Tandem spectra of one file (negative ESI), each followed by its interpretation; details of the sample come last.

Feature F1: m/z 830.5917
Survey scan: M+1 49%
78.9586:5[O3P-] 168.0424:5[C4H11NO4P-] 224.0683:2 255.2318:1 279.2316:100[C18H31O2-] 280.2352:2 281.2472:21[C18H33O2-] 283.2628:39[C18H35O2-] 307.2634:3 508.3399:2 770.5682:12[C43H81NO8P- loss of C2H4O2]
-> Level 3: PC 36:2 | C44H84NO8P | [M+HCOO]-. Only the total of carbons and double bonds is known. Observed at 13.2 min. Energy setting: 35.

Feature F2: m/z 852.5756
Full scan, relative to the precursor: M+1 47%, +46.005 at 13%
78.9586:11[O3P-] 102.9331:8 114.9307:5 115.9284:4 116.9261:4 118.8942:4 146.9231:4 162.8841:5 168.0424:14[C4H11NO4P-] 206.8731:4 224.0684:10[C7H15NO5P-] 255.2320:61[C16H31O2-] 257.2266:4[C19H29-] 259.2425:6[C19H31-] 279.2322:12[C18H31O2-] 281.2475:64[C18H33O2-] 283.2630:18[C18H35O2-] 285.2580:7[C21H33-] 301.2167:15[C20H29O2-] 303.2324:100 305.2479:13[C20H33O2-] 327.2341:4 329.2480:81 340.8585:7 480.3093:6 524.0966:4 715.2586:4 792.5551:47
-> [M+HCOO]- of PC 38:5, C46H82NO8P (rule-based lipid annotation). Sum composition; the individual chains are not resolved. Observed at 13.0 min. Energy setting: 35.

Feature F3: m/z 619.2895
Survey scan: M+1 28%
78.9586:29[O3P-] 96.9691:12[H2O4P-] 122.0221:2 138.1727:2 152.9951:90[C3H6O5P-] 156.0540:2 174.9557:4 181.0220:2 200.0342:2 205.1956:2 208.1798:2 223.0006:3 241.0109:76[C6H10O8P-] 259.2418:10[C19H31-] 268.1584:2 299.2924:2 303.2320:100[C20H31O2-] 307.3101:2 315.0477:24[C9H16O10P-] 353.0872:2 439.2246:2 519.1897:2 619.2880:33[C29H48O12P- (precursor)]
-> [M-H]- of LPI 20:4, C29H49O12P (rule-based lipid annotation). Double-bond position and branching are not determined. Observed at 13.3 min. Energy setting: 35.

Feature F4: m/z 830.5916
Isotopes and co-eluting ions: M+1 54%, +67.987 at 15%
78.9588:4[O3P-] 112.9852:1 168.0427:5[C4H11NO4P-] 224.0688:2 255.2323:2 279.2322:100[C18H31O2-] 281.2479:22[C18H33O2-] 283.2635:40[C18H35O2-] 307.2643:2 508.3401:2 770.5695:15
-> phosphatidylcholine; PC 36:2; C44H84NO8P; [M+HCOO]-. Sum composition; the individual chains are not resolved. Observed at 12.9 min. Energy setting: 35.

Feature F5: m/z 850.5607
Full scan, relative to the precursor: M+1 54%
78.9586:16[O3P-] 112.9852:3 152.9952:3 168.0423:13[C4H11NO4P-] 176.9971:2 224.0686:7[C7H15NO5P-] 229.1957:4 253.2164:2 255.2097:2 255.2319:100[C16H31O2-] 255.2548:2 263.9101:2 279.2316:20[C18H31O2-] 281.2472:5[C18H33O2-] 283.2417:28[C21H31-] 301.2179:2 303.2321:20[C20H31O2-] 327.2318:71[C22H31O2-] 329.2484:2 355.0357:2 459.3923:2 468.4120:2 480.3081:9 691.1284:2 790.5370:34[C45H77NO8P- loss of C2H4O2] 790.6158:3
-> PC 16:0_22:6, C46H80NO8P, [M+HCOO]-; phosphatidylcholine by its class-specific fragments. Chain lengths come from the fragments; sn-positions and double-bond positions are open. Observed at 13.2 min. Energy setting: 35.

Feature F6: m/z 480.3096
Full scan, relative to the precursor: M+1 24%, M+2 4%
78.9585:6[O3P-] 152.9951:2 168.0423:3 224.0683:10[C7H15NO5P-] 242.0788:2 255.2317:100[C16H31O2-] 255.2557:1 256.2350:5 480.3080:6[C23H47NO7P- (precursor)]
-> The ion is C23H47NO7P-. Class: Glycerophospholipids. (p = 1.00). Observed at 13.3 min. Energy setting: 35.

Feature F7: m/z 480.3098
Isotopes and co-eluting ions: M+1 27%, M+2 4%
78.9586:6[O3P-] 152.9952:2 168.0424:3 224.0685:10[C7H15NO5P-] 242.0791:2 255.2319:100[C16H31O2-] 255.2560:1 256.2351:5 480.3082:6[C23H47NO7P- (precursor)]
-> The ion is C23H47NO7P-. Class: Glycerophospholipids. (p = 1.00). Observed at 13.1 min. Energy setting: 35.

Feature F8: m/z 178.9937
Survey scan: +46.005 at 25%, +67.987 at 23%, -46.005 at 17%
40.0189:2 45.0487:1 59.0136:2 66.9987:2 68.9953:100[CF3-] 73.0081:2 76.1095:1 84.9904:2 87.0046:1 90.9986:3 92.9952:32[C3F3- loss of CHF3O] 108.9901:39[C3F3O- loss of CHF3] 111.0046:2 158.9868:14[C4F5O- loss of HF] 169.1364:1 178.9931:5[C4HF6O- (precursor)]
-> The ion is C4HF6O-. (p = 0.98). Observed at 12.9 min. Energy setting: 35.

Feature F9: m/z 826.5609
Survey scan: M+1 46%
78.9586:8[O3P-] 108.0967:1 152.9950:1 168.0425:7[C4H11NO4P-] 224.0688:6[C7H15NO5P-] 255.2324:30[C16H31O2-] 256.2359:17 257.2389:7 259.2415:2 260.2451:2 277.2171:2 279.2322:100[C18H31O2-] 280.2357:8 281.2478:43[C18H33O2-] 303.2327:26 304.2361:27 305.2477:14[C20H33O2-] 306.2502:1 374.0887:2 401.8612:1 418.7832:1 431.1507:1 481.3147:2 740.3987:1 768.5507:20[C43H79NO8P- loss of C2H2O2]
-> The ion is C45H81NO10P-. Class: Glycerophospholipids. (p = 0.99). Observed at 13.2 min. Energy setting: 35.

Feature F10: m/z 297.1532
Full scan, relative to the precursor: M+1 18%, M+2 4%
57.0342:2 59.0135:2 68.9953:14 79.9569:8 87.0083:1 92.9277:2 92.9952:2 100.9331:2 104.9953:2 108.9903:3 112.9849:11 116.9951:5 118.8943:1 119.0499:2 132.9901:2 140.9951:2 144.9900:2 155.9878:1 164.9965:2 170.0031:2 183.0112:100[C8H7O3S-] 184.0190:57[C8H8O3S-•] 197.0271:2 207.9727:1 228.9896:2 233.1909:1 256.9833:2 297.1517:100[C16H25O3S- (precursor)]
-> C16H25O3S-; most likely C16H26O3S as [M-H]-. No structure assigned. Class: Benzene and substituted derivatives. (p = 0.99). Observed at 12.9 min. Energy setting: 35.
Chance of each structure for C16H26O3S [M-H]-: 4-decan-2-ylbenzenesulfonic acid, CCCCCCCCC(C)c1ccc(S(=O)(=O)O)cc1: 6% | 4-decan-3-ylbenzenesulfonic acid, CCCCCCCC(CC)c1ccc(S(=O)(=O)O)cc1: 4% | not listed: 90%

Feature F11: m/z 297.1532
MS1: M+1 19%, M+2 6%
57.0342:2 68.9953:18 79.9569:6 87.0083:2 92.9276:3 92.9953:4 94.9938:2 100.9332:3 108.9901:4 112.9849:13 116.9952:7 119.0499:2 128.9957:2 132.9900:4 140.9949:4 144.9901:3 155.9880:2 164.9964:3 170.0032:2 183.0113:100[C8H7O3S-] 184.0191:54[C8H8O3S-•] 190.9918:3 197.0270:2 228.9893:3 233.1900:2 256.9834:3 276.9893:2 297.1520:94[C16H25O3S- (precursor)]
-> C16H25O3S-; most likely C16H26O3S as [M-H]-. No structure assigned. Class: Benzene and substituted derivatives. (p = 0.99). Observed at 12.9 min. Energy setting: 35.
Chance of each structure for C16H26O3S [M-H]-: 4-decan-2-ylbenzenesulfonic acid, CCCCCCCCC(C)c1ccc(S(=O)(=O)O)cc1: 6% | 4-decan-3-ylbenzenesulfonic acid, CCCCCCCC(CC)c1ccc(S(=O)(=O)O)cc1: 4% | not listed: 90%

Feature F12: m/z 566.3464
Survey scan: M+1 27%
78.9586:2 152.9953:1 168.0426:1 224.0688:4[C7H15NO5P-] 242.0794:2 281.2478:100[C18H33O2-] 282.2513:3 506.3251:9
-> Lipid: LPC 18:1 (C26H52NO7P, [M+HCOO]-). Observed at 13.2 min. Energy setting: 35.

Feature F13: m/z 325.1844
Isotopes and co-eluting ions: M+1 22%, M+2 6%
57.0342:3 61.9880:3 68.9953:8 79.9570:4 87.0083:3 92.9953:9 94.9944:8 104.9533:3 104.9951:4 112.9849:8 116.9951:4 128.9960:9 140.9953:3 142.9921:4 146.9869:5 152.9953:2 154.9918:7 170.0040:3 170.9867:6 178.9922:5 183.0113:96[C8H7O3S-] 184.0191:40[C8H8O3S-•] 190.9930:4 192.9884:3 197.0266:7[C9H9O3S-] 216.9884:5 220.9836:4 325.1833:100[C18H29O3S- (precursor)]
-> C18H29O3S-; most likely C18H30O3S as [M-H]-. No structure assigned. Class: Benzene and substituted derivatives. (p = 0.98). Observed at 12.9 min. Energy setting: 35.
Chance of each structure for C18H30O3S [M-H]-: 4-dodecan-3-ylbenzenesulfonic acid, CCCCCCCCCC(CC)c1ccc(S(=O)(=O)O)cc1: 33% | 4-dodecan-2-ylbenzenesulfonic acid, CCCCCCCCCCC(C)c1ccc(S(=O)(=O)O)cc1: 6% | Dodecylbenzenesulfonic acid, CCCCCCCCCCCCc1ccc(S(=O)(=O)O)cc1: 3% | not listed: 58%

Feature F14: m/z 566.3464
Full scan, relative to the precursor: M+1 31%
78.9585:5[O3P-] 152.9952:3 168.0422:2 224.0684:11[C7H15NO5P-] 242.0789:2 281.2471:4[C18H33O2-] 282.2508:5 283.2628:100[C18H35O2-] 284.2662:2 508.3383:15[C25H51NO7P- loss of C2H2O2]
-> C27H53NO9P-; most likely C27H54NO9P as [M-H]-. No structure assigned. Class: Glycerophospholipids. (p = 0.81). Observed at 13.2 min. Energy setting: 35.
Chance of each structure for C27H54NO9P [M-H]-: CCCCCCCCCCCCCCCCCC(=O)OCC(COP(=O)([O-])OCC[N+](C)(C)C)OC(=O)O (in silico): 12% | not listed: 88%

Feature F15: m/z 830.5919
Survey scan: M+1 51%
78.9586:5[O3P-] 168.0423:5[C4H11NO4P-] 224.0684:3 255.2317:2 279.2316:100[C18H31O2-] 280.2343:1 281.2472:22[C18H33O2-] 283.2629:41[C18H35O2-] 307.2634:3 508.3395:2 770.5681:15[C43H81NO8P- loss of C2H4O2]
-> [M+HCOO]- of PC 36:2, C44H84NO8P (rule-based lipid annotation). Sum composition; the individual chains are not resolved. Observed at 13.1 min. Energy setting: 35.

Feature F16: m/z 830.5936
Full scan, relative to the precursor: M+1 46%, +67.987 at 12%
78.9586:5[O3P-] 94.9945:1 112.9851:2 146.9871:1 168.0425:5[C4H11NO4P-] 224.0689:3 255.2327:2 279.2322:100[C18H31O2-] 280.2349:1 281.2478:21[C18H33O2-] 283.2634:37[C18H35O2-] 290.9878:1 307.2639:3 314.9875:1 508.3398:2 770.5717:13
-> C45H85NO10P-; most likely C44H84NO8P as [M+HCOO]-. No structure assigned. Class: Glycerophospholipids. (p = 0.99). Observed at 12.9 min. Energy setting: 35.

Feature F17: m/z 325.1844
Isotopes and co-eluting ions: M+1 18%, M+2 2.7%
76.9438:4 79.9570:4 87.0081:2 91.9228:3 92.9193:5 100.9531:4 101.9513:5 104.9284:9 118.9656:3 119.0495:2 120.9335:3 129.9359:2 131.8756:4 135.9127:2 136.9092:4 146.8834:2 146.9605:10 155.9879:2 170.0035:3 173.8706:2 174.9553:6 183.0113:84[C8H7O3S-] 184.0191:63[C8H8O3S-•] 188.8696:2 197.0270:9[C9H9O3S-] 270.8983:2 279.8553:3 325.1832:100[C18H29O3S- (precursor)]
-> C18H29O3S-; most likely C18H30O3S as [M-H]-. No structure assigned. Class: Benzene and substituted derivatives. (p = 0.97). Observed at 13.3 min. Energy setting: 35.
Chance of each structure for C18H30O3S [M-H]-: 4-dodecan-2-ylbenzenesulfonic acid, CCCCCCCCCCC(C)c1ccc(S(=O)(=O)O)cc1: 30% | 4-dodecan-3-ylbenzenesulfonic acid, CCCCCCCCCC(CC)c1ccc(S(=O)(=O)O)cc1: 10% | Dodecylbenzenesulfonic acid, CCCCCCCCCCCCc1ccc(S(=O)(=O)O)cc1: 3% | not listed: 57%

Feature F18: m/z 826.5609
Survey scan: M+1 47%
78.9586:8[O3P-] 112.9850:1 113.1374:2 115.0580:1 164.9651:2 168.0426:9[C4H11NO4P-] 218.2289:1 224.0687:6[C7H15NO5P-] 255.2323:28[C16H31O2-] 256.2357:21 257.2388:5 259.2428:4 260.2460:2 279.2321:100[C18H31O2-] 280.2356:10 281.2477:38[C18H33O2-] 303.2326:26 304.2359:33 305.2473:15[C20H33O2-] 367.3531:1 506.3221:2 698.6331:1 768.5523:25[C43H79NO8P- loss of C2H2O2]
-> The ion is C45H81NO10P-. Class: Glycerophospholipids. (p = 0.99). Observed at 13.2 min. Energy setting: 35.

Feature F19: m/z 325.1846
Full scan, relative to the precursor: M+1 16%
61.9879:3 68.9952:4 79.9569:2 92.9951:8 94.9944:5 104.9952:2 108.9900:3 112.9849:4 116.9951:3 119.0494:2 128.9958:7 140.9954:2 142.9919:5 146.9865:3 154.9916:4 170.0034:3 170.9866:5 178.9919:3 183.0111:100[C8H7O3S-] 184.0188:15[C8H8O3S-•] 190.9922:2 192.9887:3 197.0026:2 197.0267:6[C9H9O3S-] 198.0345:7 216.9883:3 264.9882:3 325.1829:74[C18H29O3S- (precursor)]
-> C18H29O3S-; most likely C18H30O3S as [M-H]-. No structure assigned. Class: Benzene and substituted derivatives. (p = 0.99). Observed at 12.9 min. Energy setting: 35.
Chance of each structure for C18H30O3S [M-H]-: 4-dodecan-3-ylbenzenesulfonic acid, CCCCCCCCCC(CC)c1ccc(S(=O)(=O)O)cc1: 33% | 4-dodecan-2-ylbenzenesulfonic acid, CCCCCCCCCCC(C)c1ccc(S(=O)(=O)O)cc1: 6% | Dodecylbenzenesulfonic acid, CCCCCCCCCCCCc1ccc(S(=O)(=O)O)cc1: 3% | not listed: 58%

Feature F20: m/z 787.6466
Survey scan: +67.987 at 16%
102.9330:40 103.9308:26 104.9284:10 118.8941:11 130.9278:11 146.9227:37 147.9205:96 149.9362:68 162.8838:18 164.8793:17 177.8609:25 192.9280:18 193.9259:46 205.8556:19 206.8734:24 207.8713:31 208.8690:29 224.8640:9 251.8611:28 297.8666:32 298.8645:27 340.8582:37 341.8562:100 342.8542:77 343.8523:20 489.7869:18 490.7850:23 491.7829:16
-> Unassigned. Observed at 13.0 min. Energy setting: 35.

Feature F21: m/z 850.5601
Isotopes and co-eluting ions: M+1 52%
78.9586:12[O3P-] 112.9852:5 125.8744:3 139.9076:3 168.0427:13[C4H11NO4P-] 224.0688:9[C7H15NO5P-] 255.2325:100[C16H31O2-] 268.9334:3 279.2323:17[C18H31O2-] 281.2480:3 283.2425:25[C21H31-] 301.2169:6 303.2327:17 327.2329:63 343.3535:3 480.3098:9[C30H42NO4-] 601.8466:3 689.1807:3 790.5427:29
-> [M+HCOO]- of PC 38:6, C46H80NO8P. (p = 0.93). Observed at 13.3 min. Energy setting: 35.

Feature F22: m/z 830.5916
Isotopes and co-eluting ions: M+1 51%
78.9588:5[O3P-] 168.0428:6[C4H11NO4P-] 224.0690:3 255.2327:2 279.2322:100[C18H31O2-] 280.2355:2 281.2478:21[C18H33O2-] 283.2634:38[C18H35O2-] 307.2639:2 508.3401:1 770.5687:14[C43H81NO8P- loss of C2H4O2]
-> [M+HCOO]- of PC 36:2, C44H84NO8P (rule-based lipid annotation). Sum composition; the individual chains are not resolved. Observed at 13.3 min. Energy setting: 35.

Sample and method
Organism: Homo sapiens
MS platform: Thermo Orbitrap Fusion Lumos Tribrid
Study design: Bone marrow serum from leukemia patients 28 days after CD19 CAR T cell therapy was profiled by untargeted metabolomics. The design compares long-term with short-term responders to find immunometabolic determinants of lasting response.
Time: day 28 after CAR T infusion
Treatment: CD19 CAR T cell therapy
Method: reversed-phase negative
Clinical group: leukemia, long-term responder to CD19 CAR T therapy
Material: bone marrow serum
Dataset: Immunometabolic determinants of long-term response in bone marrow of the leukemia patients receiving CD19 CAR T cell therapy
